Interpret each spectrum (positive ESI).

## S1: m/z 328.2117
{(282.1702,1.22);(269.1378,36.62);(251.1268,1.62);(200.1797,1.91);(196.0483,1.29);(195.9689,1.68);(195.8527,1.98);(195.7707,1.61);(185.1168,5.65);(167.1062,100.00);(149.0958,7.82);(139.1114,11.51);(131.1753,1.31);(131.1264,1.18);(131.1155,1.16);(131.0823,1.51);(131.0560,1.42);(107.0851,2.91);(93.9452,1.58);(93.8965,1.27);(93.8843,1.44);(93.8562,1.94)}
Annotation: The ion is C17H30NO5+. Likely class: Fatty Acyls. Estimated probability 0.99. Elutes at 354 s.
Peak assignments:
m/z 139.1114 C9H15O+ loss of C8H15NO4
m/z 149.0958 C10H13O+ loss of C7H17NO4
m/z 167.1062 C10H15O2+ loss of C7H15NO3
m/z 185.1168 C10H17O3+ loss of C7H13NO2
m/z 269.1378 C14H21O5+ loss of C3H9N

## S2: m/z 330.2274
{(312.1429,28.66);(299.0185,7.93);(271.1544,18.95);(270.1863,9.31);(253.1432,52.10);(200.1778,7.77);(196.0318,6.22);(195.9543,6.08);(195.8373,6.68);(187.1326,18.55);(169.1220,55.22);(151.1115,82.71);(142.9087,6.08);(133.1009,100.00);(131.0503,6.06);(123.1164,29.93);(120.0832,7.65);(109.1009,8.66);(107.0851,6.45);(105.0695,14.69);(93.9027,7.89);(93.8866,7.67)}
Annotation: The ion is C17H32NO5+. Estimated probability 1.00. Elutes at 356 s.
Peak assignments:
m/z 105.0695 C8H9+
m/z 107.0851 C8H11+
m/z 109.1009 C8H13+
m/z 123.1164 C9H15+
m/z 133.1009 C10H13+ loss of C7H19NO5
m/z 151.1115 C10H15O+ loss of C7H17NO4
m/z 169.1220 C10H17O2+ loss of C7H15NO3
m/z 187.1326 C10H19O3+ loss of C7H13NO2
m/z 253.1432 C14H21O4+ loss of C3H11NO

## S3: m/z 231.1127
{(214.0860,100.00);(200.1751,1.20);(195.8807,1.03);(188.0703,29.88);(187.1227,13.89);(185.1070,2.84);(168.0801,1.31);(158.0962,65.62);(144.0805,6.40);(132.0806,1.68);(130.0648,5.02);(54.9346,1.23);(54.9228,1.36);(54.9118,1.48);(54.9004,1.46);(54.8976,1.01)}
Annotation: Neutral formula C13H14N2O2 ([M+H]+); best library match Tetrahydroharman-3-carboxylic acid, SMILES CC1NC(C(=O)O)Cc2c1[nH]c1ccccc21. Elutes at 288 s.
Peak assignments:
m/z 130.0648 C9H8N+ indolylmethyl (quinolinium)
m/z 132.0806 C9H10N+ loss of C4H5NO2
m/z 144.0805 C10H10N+ loss of C3H5NO2
m/z 158.0962 C11H12N+ loss of C2H3NO2
m/z 168.0801 C12H10N+ loss of CH5NO2
m/z 185.1070 C12H13N2+ loss of CH2O2
m/z 187.1227 C12H15N2+ loss of CO2
m/z 188.0703 C11H10NO2+ loss of C2H5N
m/z 214.0860 C13H12NO2+ loss of NH3

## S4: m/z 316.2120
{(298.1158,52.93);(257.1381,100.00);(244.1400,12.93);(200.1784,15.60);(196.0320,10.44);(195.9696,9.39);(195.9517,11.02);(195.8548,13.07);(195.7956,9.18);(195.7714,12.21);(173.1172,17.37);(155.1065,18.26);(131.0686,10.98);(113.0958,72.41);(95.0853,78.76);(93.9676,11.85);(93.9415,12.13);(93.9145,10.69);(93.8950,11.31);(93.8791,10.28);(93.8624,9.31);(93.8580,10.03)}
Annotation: The ion is C16H30NO5+. Estimated probability 0.92. Elutes at 359 s.
Peak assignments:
m/z 95.0853 C7H11+
m/z 113.0958 C7H13O+
m/z 155.1065 C9H15O2+ loss of C7H15NO3
m/z 173.1172 C9H17O3+ loss of C7H13NO2
m/z 257.1381 C13H21O5+ loss of C3H9N

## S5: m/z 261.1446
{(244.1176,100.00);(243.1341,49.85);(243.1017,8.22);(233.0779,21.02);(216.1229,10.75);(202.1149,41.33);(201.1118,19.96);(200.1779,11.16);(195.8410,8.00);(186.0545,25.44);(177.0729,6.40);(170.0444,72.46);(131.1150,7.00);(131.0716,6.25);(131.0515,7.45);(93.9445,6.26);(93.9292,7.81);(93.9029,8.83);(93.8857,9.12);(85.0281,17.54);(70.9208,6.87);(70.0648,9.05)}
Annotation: The ion is C11H21N2O5+. Estimated probability 0.95. Elutes at 317 s.
Peak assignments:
m/z 70.0648 C4H8N+ loss of C7H13NO5
m/z 85.0281 C4H5O2+ loss of C7H16N2O3
m/z 201.1118 C10H17O4+ loss of CH4N2O
m/z 216.1229 C10H18NO4+ loss of CH3NO
m/z 243.1341 C11H19N2O4+ loss of H2O
m/z 244.1176 C11H18NO5+ loss of NH3

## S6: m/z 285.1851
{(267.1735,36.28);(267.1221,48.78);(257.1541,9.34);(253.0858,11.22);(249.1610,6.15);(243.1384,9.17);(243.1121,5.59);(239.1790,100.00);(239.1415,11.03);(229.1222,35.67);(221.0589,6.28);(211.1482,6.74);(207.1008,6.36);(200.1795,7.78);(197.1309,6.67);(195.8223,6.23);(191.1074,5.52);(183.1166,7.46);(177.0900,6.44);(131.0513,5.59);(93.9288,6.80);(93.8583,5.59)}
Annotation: The ion is C19H25O2+. Estimated probability 0.98. Elutes at 346 s.
Peak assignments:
m/z 177.0900 C11H13O2+ loss of C8H12
m/z 183.1166 C14H15+ loss of C5H10O2
m/z 211.1482 C16H19+ loss of C3H6O2
m/z 229.1222 C15H17O2+ loss of C4H8
m/z 239.1415 C17H19O+ loss of C2H6O
m/z 239.1790 C18H23+ loss of CH2O2
m/z 267.1735 C19H23O+ loss of H2O

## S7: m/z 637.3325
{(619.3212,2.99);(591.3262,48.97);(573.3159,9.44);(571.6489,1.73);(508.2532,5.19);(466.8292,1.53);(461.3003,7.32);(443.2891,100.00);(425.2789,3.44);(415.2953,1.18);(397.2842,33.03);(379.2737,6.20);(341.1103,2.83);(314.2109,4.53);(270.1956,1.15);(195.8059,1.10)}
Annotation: Formula only (level 4): C32H48N2O11, [M+H]+. Elutes at 312 s.
Peak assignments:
m/z 314.2109 C20H28NO2+
m/z 379.2737 C25H35N2O+
m/z 397.2842 C25H37N2O2+
m/z 443.2891 C26H39N2O4+ loss of C6H10O7
m/z 461.3003 C26H41N2O5+ loss of C6H8O6
m/z 508.2532 C26H38NO9+ loss of C6H11NO2
m/z 573.3159 C31H45N2O8+ loss of CH2O2 + H2O
m/z 591.3262 C31H47N2O9+ loss of CH2O2

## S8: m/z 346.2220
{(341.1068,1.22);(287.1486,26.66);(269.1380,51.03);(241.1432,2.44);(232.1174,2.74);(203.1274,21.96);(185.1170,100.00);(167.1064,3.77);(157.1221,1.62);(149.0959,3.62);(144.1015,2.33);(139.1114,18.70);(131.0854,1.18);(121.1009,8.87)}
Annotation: The ion is C17H32NO6+. Estimated probability 1.00. Elutes at 357 s.
Peak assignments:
m/z 121.1009 C9H13+
m/z 139.1114 C9H15O+
m/z 185.1170 C10H17O3+ loss of C7H15NO3
m/z 203.1274 C10H19O4+ loss of C7H13NO2
m/z 269.1380 C14H21O5+ loss of C3H11NO
m/z 287.1486 C14H23O6+ loss of C3H9N

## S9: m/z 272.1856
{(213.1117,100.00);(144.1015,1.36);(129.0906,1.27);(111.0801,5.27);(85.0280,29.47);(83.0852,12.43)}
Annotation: The ion is C14H26NO4+. Estimated probability 1.00. Elutes at 332 s.
Peak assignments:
m/z 83.0852 C6H11+ loss of C8H15NO4
m/z 85.0280 C4H5O2+ loss of C10H21NO2
m/z 111.0801 C7H11O+ loss of C7H15NO3
m/z 213.1117 C11H17O4+ loss of C3H9N

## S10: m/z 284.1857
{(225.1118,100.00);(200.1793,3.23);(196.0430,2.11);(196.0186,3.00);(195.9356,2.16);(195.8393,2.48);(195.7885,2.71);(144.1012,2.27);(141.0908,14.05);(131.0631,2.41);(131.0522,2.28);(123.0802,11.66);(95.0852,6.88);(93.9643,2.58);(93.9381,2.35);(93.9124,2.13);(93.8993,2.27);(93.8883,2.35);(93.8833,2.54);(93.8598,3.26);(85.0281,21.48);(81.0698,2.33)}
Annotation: The ion is C15H26NO4+. Likely class: Fatty Acyls. Estimated probability 0.98. Elutes at 358 s.
Peak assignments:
m/z 85.0281 C4H5O2+ loss of C11H21NO2
m/z 95.0852 C7H11+ loss of C8H15NO4
m/z 123.0802 C8H11O+ loss of C7H15NO3
m/z 141.0908 C8H13O2+ loss of C7H13NO2
m/z 225.1118 C12H17O4+ loss of C3H9N

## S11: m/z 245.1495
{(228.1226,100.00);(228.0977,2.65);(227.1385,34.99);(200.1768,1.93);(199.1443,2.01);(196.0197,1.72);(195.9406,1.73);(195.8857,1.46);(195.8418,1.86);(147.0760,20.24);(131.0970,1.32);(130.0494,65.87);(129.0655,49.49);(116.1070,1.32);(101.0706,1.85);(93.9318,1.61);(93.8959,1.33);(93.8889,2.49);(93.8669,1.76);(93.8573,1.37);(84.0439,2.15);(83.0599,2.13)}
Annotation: C11H21N2O4+; most likely C11H20N2O4 as [M+H]+. No structure assigned. Estimated probability 0.99. Elutes at 321 s.
Structure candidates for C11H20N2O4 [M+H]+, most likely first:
isocaproylglutamine, CC(C)CCC(=O)NC(CCC(N)=O)C(=O)O 0.08
hexanoylglutamine, CCCCCC(=O)NC(CCC(N)=O)C(=O)O 0.07
not listed 0.85
Peak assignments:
m/z 129.0655 C5H9N2O2+ loss of C6H12O2
m/z 130.0494 C5H8NO3+ loss of C6H13NO
m/z 147.0760 C5H11N2O3+ loss of C6H10O
m/z 227.1385 C11H19N2O3+ loss of H2O
m/z 228.1226 C11H18NO4+ loss of NH3

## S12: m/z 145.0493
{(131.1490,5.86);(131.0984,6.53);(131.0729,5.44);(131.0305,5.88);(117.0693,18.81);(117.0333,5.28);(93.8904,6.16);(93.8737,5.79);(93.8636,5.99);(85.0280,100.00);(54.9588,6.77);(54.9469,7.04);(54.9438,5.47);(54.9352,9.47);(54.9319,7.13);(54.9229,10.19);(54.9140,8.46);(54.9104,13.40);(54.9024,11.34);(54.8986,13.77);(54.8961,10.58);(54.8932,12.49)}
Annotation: The ion is C6H9O4+. Estimated probability 0.98. Elutes at 348 s.
Peak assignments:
m/z 85.0280 C4H5O2+ loss of C2H4O2

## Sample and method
Organism or sample type: Homo sapiens
MS platform: LTQ Orbitrap
Time: 0 min
Material: urine
Treatment: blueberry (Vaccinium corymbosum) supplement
Method: positive ionization, DDA, LTQ Orbitrap
Dataset: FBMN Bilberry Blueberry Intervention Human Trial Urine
